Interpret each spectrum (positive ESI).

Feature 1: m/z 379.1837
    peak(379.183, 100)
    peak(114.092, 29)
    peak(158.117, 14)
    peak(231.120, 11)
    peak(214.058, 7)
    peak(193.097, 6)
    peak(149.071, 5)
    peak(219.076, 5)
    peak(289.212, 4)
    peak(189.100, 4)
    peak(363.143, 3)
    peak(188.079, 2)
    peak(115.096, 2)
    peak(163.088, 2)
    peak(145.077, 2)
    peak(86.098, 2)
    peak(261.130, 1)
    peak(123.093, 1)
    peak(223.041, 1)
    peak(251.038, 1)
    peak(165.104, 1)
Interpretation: Composition C17H28N2NaO6+; not identified further. This ion alone may not settle the call. Observed at 2.5 min.
Assigned peaks: 379.183 C17H28N2NaO6+ (precursor); 261.130 C10H22NaO6+; 231.120 C9H20NaO5+; 214.058 C8H10N2O5+•; 193.097 C10H13N2O2+; 189.100 C9H14N2NaO+; 158.117 C8H16NO2+; 149.071 C8H9N2O+; 114.092 C6H12NO+

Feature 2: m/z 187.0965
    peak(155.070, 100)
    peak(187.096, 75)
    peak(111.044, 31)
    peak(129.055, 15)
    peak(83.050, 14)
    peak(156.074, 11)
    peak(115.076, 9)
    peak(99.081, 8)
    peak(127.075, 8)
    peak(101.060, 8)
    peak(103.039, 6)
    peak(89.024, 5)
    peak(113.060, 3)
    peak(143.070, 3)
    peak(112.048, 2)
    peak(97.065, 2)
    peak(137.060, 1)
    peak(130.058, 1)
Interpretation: Composition C9H15O4+; not identified further. Observed at 2.6 min.
Assigned peaks: 187.096 C9H15O4+ (precursor); 129.055 C6H9O3+; 127.075 C7H11O2+; 115.076 C6H11O2+; 111.044 C6H7O2+; 103.039 C4H7O3+; 101.060 C5H9O2+; 99.081 C6H11O+; 89.024 C3H5O3+; 83.050 C5H7O+

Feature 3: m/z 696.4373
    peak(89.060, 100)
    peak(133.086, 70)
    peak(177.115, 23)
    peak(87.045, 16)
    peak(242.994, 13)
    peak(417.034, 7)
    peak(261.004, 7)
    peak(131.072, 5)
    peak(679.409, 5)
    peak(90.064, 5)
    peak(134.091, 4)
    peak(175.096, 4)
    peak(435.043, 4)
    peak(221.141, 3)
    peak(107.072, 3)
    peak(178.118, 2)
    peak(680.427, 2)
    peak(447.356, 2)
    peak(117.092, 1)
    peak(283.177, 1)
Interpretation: Composition C30H66NO16+; not identified further. Class: Organooxygen compounds. Observed at 2.9 min.
Assigned peaks: 679.409 C30H63O16+; 177.115 C11H15NO+•; 133.086 C6H13O3+; 89.060 C4H9O2+; 87.045 C4H7O2+

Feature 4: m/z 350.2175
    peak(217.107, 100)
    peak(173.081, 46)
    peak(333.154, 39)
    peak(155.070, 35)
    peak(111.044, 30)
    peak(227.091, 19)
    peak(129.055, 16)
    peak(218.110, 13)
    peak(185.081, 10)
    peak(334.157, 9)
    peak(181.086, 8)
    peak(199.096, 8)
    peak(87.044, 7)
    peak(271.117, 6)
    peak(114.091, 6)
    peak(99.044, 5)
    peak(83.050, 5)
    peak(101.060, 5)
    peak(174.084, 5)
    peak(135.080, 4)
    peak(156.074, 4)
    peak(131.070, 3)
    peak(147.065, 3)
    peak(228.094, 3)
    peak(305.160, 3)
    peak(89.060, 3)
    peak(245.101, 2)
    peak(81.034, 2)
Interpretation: No annotation. Observed at 3.1 min.

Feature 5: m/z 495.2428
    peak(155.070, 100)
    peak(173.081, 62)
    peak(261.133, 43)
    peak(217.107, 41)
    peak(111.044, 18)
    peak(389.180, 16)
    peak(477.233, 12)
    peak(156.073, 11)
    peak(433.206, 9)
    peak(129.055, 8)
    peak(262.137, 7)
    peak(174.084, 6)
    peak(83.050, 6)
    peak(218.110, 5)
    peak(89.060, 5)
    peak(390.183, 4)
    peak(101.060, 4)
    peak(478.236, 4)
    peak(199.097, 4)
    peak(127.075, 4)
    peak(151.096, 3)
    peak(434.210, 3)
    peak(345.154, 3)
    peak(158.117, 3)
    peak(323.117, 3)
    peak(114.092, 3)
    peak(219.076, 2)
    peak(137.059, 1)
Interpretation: Best ion formula, uncertain: C22H39O12+. This ion alone may not settle the call. Observed at 3.4 min.
Assigned peaks: 477.233 C22H37O11+; 433.206 C20H33O10+; 389.180 C18H29O9+; 261.133 C12H21O6+; 217.107 C10H17O5+; 173.081 C8H13O4+; 129.055 C6H9O3+; 111.044 C6H7O2+; 101.060 C5H9O2+; 89.060 C4H9O2+; 83.050 C5H7O+

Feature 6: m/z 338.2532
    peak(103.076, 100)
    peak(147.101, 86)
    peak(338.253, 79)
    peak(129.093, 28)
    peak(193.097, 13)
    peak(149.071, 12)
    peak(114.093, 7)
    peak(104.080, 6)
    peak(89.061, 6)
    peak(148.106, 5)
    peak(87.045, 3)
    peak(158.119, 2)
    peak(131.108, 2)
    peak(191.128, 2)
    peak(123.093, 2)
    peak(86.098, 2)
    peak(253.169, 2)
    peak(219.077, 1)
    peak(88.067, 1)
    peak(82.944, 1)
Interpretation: Composition C16H36NO6+; not identified further. This ion alone may not settle the call. Observed at 3.5 min.
Assigned peaks: 338.253 C16H36NO6+ (precursor); 147.101 C7H15O3+; 103.076 C5H11O2+

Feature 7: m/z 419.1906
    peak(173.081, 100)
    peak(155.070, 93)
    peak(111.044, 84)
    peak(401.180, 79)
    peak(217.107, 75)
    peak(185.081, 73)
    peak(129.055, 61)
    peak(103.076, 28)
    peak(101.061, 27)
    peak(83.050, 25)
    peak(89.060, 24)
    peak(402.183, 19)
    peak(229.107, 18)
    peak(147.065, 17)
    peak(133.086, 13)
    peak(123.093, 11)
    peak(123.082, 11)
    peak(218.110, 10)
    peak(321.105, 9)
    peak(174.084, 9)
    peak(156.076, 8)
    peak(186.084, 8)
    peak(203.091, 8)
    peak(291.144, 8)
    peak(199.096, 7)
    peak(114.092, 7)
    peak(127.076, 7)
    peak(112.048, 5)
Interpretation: Likely formula C19H30O10 ([M+H]+, ion C19H31O10+). Observed at 3.6 min.
Assigned peaks: 401.180 C19H29O9+; 291.144 C13H23O7+; 229.107 C11H17O5+; 217.107 C10H17O5+; 203.091 C9H15O5+; 199.096 C10H15O4+; 185.081 C9H13O4+; 173.081 C8H13O4+; 147.065 C6H11O4+; 133.086 C6H13O3+; 129.055 C6H9O3+; 127.076 C7H11O2+; 111.044 C6H7O2+; 103.076 C5H11O2+; 89.060 C4H9O2+; 83.050 C5H7O+

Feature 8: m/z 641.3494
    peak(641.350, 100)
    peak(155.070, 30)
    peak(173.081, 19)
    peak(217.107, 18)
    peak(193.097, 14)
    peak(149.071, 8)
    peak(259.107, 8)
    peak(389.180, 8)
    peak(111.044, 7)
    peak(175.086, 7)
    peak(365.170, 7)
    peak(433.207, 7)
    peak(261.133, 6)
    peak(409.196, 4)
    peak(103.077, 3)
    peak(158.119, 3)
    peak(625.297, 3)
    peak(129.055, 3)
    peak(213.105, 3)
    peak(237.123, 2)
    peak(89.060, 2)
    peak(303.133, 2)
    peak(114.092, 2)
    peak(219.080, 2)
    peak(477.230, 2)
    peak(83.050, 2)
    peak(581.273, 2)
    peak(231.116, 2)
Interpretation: Likely formula C28H58O13 ([M+K]+, ion C28H58KO13+). Class: Organooxygen compounds. This ion alone may not settle the call. Observed at 3.8 min.
Assigned peaks: 641.350 C28H58KO13+ (precursor); 261.133 C12H21O6+; 231.116 C18H15+; 219.080 C16H11O+; 217.107 C10H17O5+; 213.105 C13H18K+; 173.081 C8H13O4+; 129.055 C6H9O3+; 111.044 C6H7O2+; 89.060 C4H9O2+; 83.050 C5H7O+

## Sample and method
Source: Homo sapiens
Instrument: Q Exactive
Study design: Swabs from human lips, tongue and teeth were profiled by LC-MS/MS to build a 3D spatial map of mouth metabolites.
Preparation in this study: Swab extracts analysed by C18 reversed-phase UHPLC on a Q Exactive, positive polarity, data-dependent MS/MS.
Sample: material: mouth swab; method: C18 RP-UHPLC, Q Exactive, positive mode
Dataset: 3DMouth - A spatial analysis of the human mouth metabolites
Tags: Human, Swab, Mouth, Teeth
MassIVE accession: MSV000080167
